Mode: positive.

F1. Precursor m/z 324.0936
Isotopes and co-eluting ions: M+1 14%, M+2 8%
strong (>30%): 162.041 [C6H12NS2+]
medium (5-30%): 130.069 [C6H12NS+] 146.063 [C6H12NOS+] 324.094 [C12H22NO5S2+ precursor]
weak (<5%): 82.065 [C5H8N+] 87.026 [C4H7S+] 114.037
-> Tentative composition C12H22NO5S2+. Eluted at 453 s. CE 30.

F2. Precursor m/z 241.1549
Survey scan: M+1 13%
strong (>30%): 241.155 [C12H21N2O3+ precursor]
weak (<5%): 58.065 [C3H8N+] 84.081 [C5H10N+] 128.107 [C7H14NO+] 196.097 [C10H14NO3+ loss of C2H7N]
-> The ion is C12H21N2O3+. Eluted at 445 s. CE 30.

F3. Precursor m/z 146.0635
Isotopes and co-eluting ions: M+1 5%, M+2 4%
strong (>30%): 55.055 [C4H7+ loss of C2H5NOS] 61.011 [C2H5S+ loss of C4H7NO] 72.081 [C4H10N+ loss of C2H2OS] 146.064 [C6H12NOS+ precursor]
medium (5-30%): 82.065 [C5H8N+ loss of CH4OS] 87.026 [C4H7S+ loss of C2H5NO] 90.002 [C2H4NOS+ loss of C4H8] 98.060 [C5H8NO+ loss of CH4S] 101.042 [C5H9S+ loss of CH3NO] 112.112 129.139
weak (<5%): 79.999 81.034 [C5H5O+ loss of CH7NS] 135.867
-> The ion is C6H12NOS+. Eluted at 444 s. CE 30.

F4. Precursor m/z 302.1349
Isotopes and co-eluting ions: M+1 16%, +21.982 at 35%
strong (>30%): 140.082 [C6H10N3O+] 302.135 [C12H20N3O6+ precursor]
medium (5-30%): 122.071 [C6H8N3+]
weak (<5%): 81.045 [C4H5N2+]
-> C12H20N3O6+; most likely C12H19N3O6 as [M+H]+. No structure assigned. Likely class: Organooxygen compounds. Eluted at 454 s. CE 30.
Possible structures for C12H19N3O6 [M+H]+ (probability): Cc1ncc(COC2OC(CO)C(O)C(O)C2O)c(N)n1 (in silico), p=0.16 | not listed, p=0.84

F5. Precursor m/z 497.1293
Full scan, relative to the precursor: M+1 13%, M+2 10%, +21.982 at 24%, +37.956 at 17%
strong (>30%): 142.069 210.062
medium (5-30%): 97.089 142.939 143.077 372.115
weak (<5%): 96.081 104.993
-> No annotation. Eluted at 452 s. CE 30.

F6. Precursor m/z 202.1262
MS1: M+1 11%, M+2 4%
strong (>30%): 138.128 [C9H16N+ from *CCCCCCCCC#N] 202.126 [C10H20NOS+ precursor]
medium (5-30%): 65.006 79.054 [C6H7+] 82.065 [C5H8N+ from *CCCCC#N] 93.070 [C7H9+] 96.081 [C6H10N+ from *CCCCCC#N] 121.101 [C9H13+ loss of CH7NOS]
weak (<5%): 55.055 58.065 67.054 70.065 72.081 81.070 [C6H9+] 84.081 95.085 [C7H11+]
-> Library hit: 9-methanesulfinylnonanenitrile; C10H19NOS; [M+H]+; CS(=O)CCCCCCCCC#N. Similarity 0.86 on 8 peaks. Eluted at 448 s. CE 30.

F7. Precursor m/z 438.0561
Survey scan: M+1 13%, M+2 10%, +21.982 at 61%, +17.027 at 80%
strong (>30%): 132.048 [C5H10NOS+] 196.046
medium (5-30%): 87.026 [C4H7S+] 128.053 [C6H10NS+] 129.061 130.032 [C5H8NOS+]
weak (<5%): 55.055 [C4H7+] 61.011 [C2H5S+] 85.011 [C4H5S+] 85.028 [C4H5O2+] 89.042 [C4H9S+] 98.060 [C5H8NO+] 102.037 [C4H8NS+] 114.037 [C5H8NS+] 117.037 [C5H9OS+] 129.037 [C6H9OS+] 213.160
-> Putatively Glucoraphanin (C12H23NO10S3, [M+H]+): CS(=O)CCCCC(=NOS(=O)(=O)O)SC1OC(CO)C(O)C(O)C1O Regioisomers cannot be ruled out by MS2. Eluted at 454 s. CE 30.

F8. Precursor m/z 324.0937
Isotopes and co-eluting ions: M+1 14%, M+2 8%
strong (>30%): 146.063 [C6H12NOS+] 162.041 [C6H12NS2+]
medium (5-30%): 130.069 [C6H12NS+] 324.094 [C12H22NO5S2+ precursor]
weak (<5%): 82.065 [C5H8N+] 87.026 [C4H7S+] 114.037
-> Tentative composition C12H22NO5S2+. Eluted at 447 s. CE 30.

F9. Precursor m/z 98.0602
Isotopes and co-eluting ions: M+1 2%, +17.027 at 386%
strong (>30%): 55.055 [C4H7+ loss of HNCO] 56.013 [C2H2NO+ loss of C3H6] 98.060 [C5H8NO+ precursor]
medium (5-30%): 55.018 [C3H3O+ loss of C2H5N] 70.065 [C4H8N+ loss of CO]
weak (<5%): 53.039
-> The ion is C5H8NO+. Eluted at 452 s. CE 30.

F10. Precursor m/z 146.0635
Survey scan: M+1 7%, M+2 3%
strong (>30%): 55.055 [C4H7+ loss of C2H5NOS] 72.081 [C4H10N+ loss of C2H2OS] 146.063 [C6H12NOS+ precursor]
medium (5-30%): 61.011 [C2H5S+ loss of C4H7NO] 65.006 [CH5OS+ loss of C5H7N] 68.904 75.092 82.065 [C5H8N+ loss of CH4OS] 87.026 [C4H7S+ loss of C2H5NO] 98.060 [C5H8NO+ loss of CH4S] 101.042 [C5H9S+ loss of CH3NO] 112.112 129.037 [C6H9OS+ loss of NH3] 129.139
-> The ion is C6H12NOS+. Eluted at 447 s. CE 30.

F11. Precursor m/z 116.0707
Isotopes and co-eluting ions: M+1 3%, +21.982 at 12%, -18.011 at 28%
strong (>30%): 70.065 [C4H8N+ loss of CH2O2] 116.071 [C5H10NO2+ precursor]
weak (<5%): 50.978 98.096
-> The ion is C5H10NO2+. May be an in-source fragment. Eluted at 450 s. CE 30.

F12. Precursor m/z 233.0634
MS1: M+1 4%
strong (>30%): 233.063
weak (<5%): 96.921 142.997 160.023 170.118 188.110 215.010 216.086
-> Unassigned. Eluted at 445 s. CE 30.

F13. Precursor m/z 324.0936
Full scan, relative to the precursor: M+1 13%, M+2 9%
strong (>30%): 162.041 [C6H12NS2+]
medium (5-30%): 130.069 [C6H12NS+] 146.064 [C6H12NOS+] 324.094 [C12H22NO5S2+ precursor]
weak (<5%): 82.065 [C5H8N+] 87.026 [C4H7S+] 114.037
-> Tentative composition C12H22NO5S2+. Eluted at 450 s. CE 30.

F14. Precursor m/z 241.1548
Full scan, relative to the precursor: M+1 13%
strong (>30%): 241.155 [C12H21N2O3+ precursor]
weak (<5%): 58.065 [C3H8N+] 84.081 [C5H10N+] 128.107 [C7H14NO+] 196.097 [C10H14NO3+ loss of C2H7N]
-> The ion is C12H21N2O3+. Eluted at 448 s. CE 30.

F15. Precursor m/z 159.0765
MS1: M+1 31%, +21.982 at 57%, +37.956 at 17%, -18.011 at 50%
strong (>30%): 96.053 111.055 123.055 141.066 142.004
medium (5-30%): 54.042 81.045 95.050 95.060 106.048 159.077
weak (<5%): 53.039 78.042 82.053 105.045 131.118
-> Not annotated. Eluted at 445 s. CE 30.

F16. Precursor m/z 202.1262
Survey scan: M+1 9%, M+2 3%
strong (>30%): 138.128 [C9H16N+ from *CCCCCCCCC#N] 202.126 [C10H20NOS+ precursor]
medium (5-30%): 65.006 79.054 [C6H7+] 82.065 [C5H8N+ from *CCCCC#N] 93.070 [C7H9+] 96.081 [C6H10N+ from *CCCCCC#N] 121.101 [C9H13+ loss of CH7NOS]
weak (<5%): 55.055 56.050 58.065 67.054 69.070 70.065 72.081 81.070 [C6H9+] 84.081 95.086 [C7H11+] 97.101
-> Neutral formula C10H19NOS ([M+H]+); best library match 9-methanesulfinylnonanenitrile, SMILES CS(=O)CCCCCCCCC#N. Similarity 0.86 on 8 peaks. Eluted at 452 s. CE 30.

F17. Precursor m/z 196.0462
strong (>30%): 132.048 [C5H10NOS+ loss of CH4OS]
medium (5-30%): 55.055 [C4H7+] 61.011 [C2H5S+] 71.990 [C2H2NS+] 85.011 [C4H5S+] 87.026 [C4H7S+] 128.053 [C6H10NS+ loss of H4O2S] 130.032 [C5H8NOS+ loss of CH6OS]
weak (<5%): 83.073 84.045 89.042 [C4H9S+] 98.060 101.042 102.037 103.058 [C5H11S+ loss of CH3NO2S] 114.037 129.061 196.046 [C6H14NO2S2+ precursor]
-> C6H14NO2S2+; most likely C6H13NO2S2 as [M+H]+. No structure assigned. Eluted at 454 s. CE 30.

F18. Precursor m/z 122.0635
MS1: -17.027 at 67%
strong (>30%): 105.037 [C4H9OS+ loss of NH3]
medium (5-30%): 50.970
-> The ion is C4H12NOS+. Eluted at 447 s. CE 30.

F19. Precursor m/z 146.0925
strong (>30%): 72.081 [C4H10N+ loss of CH2N2O2] 86.060 [C4H8NO+ loss of CH4N2O] 87.044 [C4H7O2+ loss of CH5N3] 146.093 [C5H12N3O2+ precursor]
medium (5-30%): 55.055 [C4H7+ loss of CH5N3O2] 60.056 61.011 82.065 98.060 101.042 104.071 [C4H10NO2+ loss of CH2N2] 111.055 [C5H7N2O+ loss of H2O + NH3] 112.112 128.082 [C5H10N3O+ loss of H2O]
weak (<5%): 65.006 69.034 70.065 75.092 81.033 129.037 129.139
-> C5H12N3O2+; most likely C5H11N3O2 as [M+H]+. No structure assigned. Likely class: Carboxylic acids and derivatives. Eluted at 449 s. CE 30.
Possible structures for C5H11N3O2 [M+H]+ (probability): 4-guanidinobutanoic acid, NC(N)=NCCCC(=O)O, p=0.43 | 4-(hydrazinylmethylideneamino)butanoic acid, NN=CNCCCC(=O)O, p=0.09 | not listed, p=0.48

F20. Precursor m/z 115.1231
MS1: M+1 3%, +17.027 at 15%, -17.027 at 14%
strong (>30%): 70.065 [C4H8N+ loss of C2H7N] 72.081 [C4H10N+ loss of C2H5N] 98.097 [C6H12N+ loss of NH3] 115.123 [C6H15N2+ precursor]
medium (5-30%): 58.065 [C3H8N+ loss of C3H7N] 86.084
-> The ion is C6H15N2+. Eluted at 448 s. CE 30.

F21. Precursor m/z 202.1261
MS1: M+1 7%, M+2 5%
strong (>30%): 138.128 [C9H16N+ from *CCCCCCCCC#N] 202.126 [C10H20NOS+ precursor]
medium (5-30%): 65.006 79.054 [C6H7+] 82.065 [C5H8N+ from *CCCCC#N] 93.070 [C7H9+] 96.081 [C6H10N+ from *CCCCCC#N] 121.101 [C9H13+ loss of CH7NOS]
weak (<5%): 55.054 58.066 67.054 70.065 72.081 81.070 [C6H9+] 84.081 95.086 [C7H11+] 110.096 143.082
-> [M+H]+ of 9-methanesulfinylnonanenitrile (C10H19NOS); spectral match. CS(=O)CCCCCCCCC#N. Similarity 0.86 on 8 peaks. Eluted at 444 s. CE 30.

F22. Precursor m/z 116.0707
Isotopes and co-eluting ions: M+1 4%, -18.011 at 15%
strong (>30%): 70.065 [C4H8N+ loss of CH2O2] 116.071 [C5H10NO2+ precursor]
weak (<5%): 56.050 [C3H6N+ loss of C2H4O2] 98.097
-> The ion is C5H10NO2+. Likely class: Carboxylic acids and derivatives. May be an in-source fragment. Eluted at 446 s. CE 30.

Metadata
Source: Arabidopsis thaliana
Acquired on: Thermo Q Exactive HF hybrid Orbitrap
Sample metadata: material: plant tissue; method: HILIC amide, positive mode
Dataset: Arabidopsis Nit1 knockout metabolomics
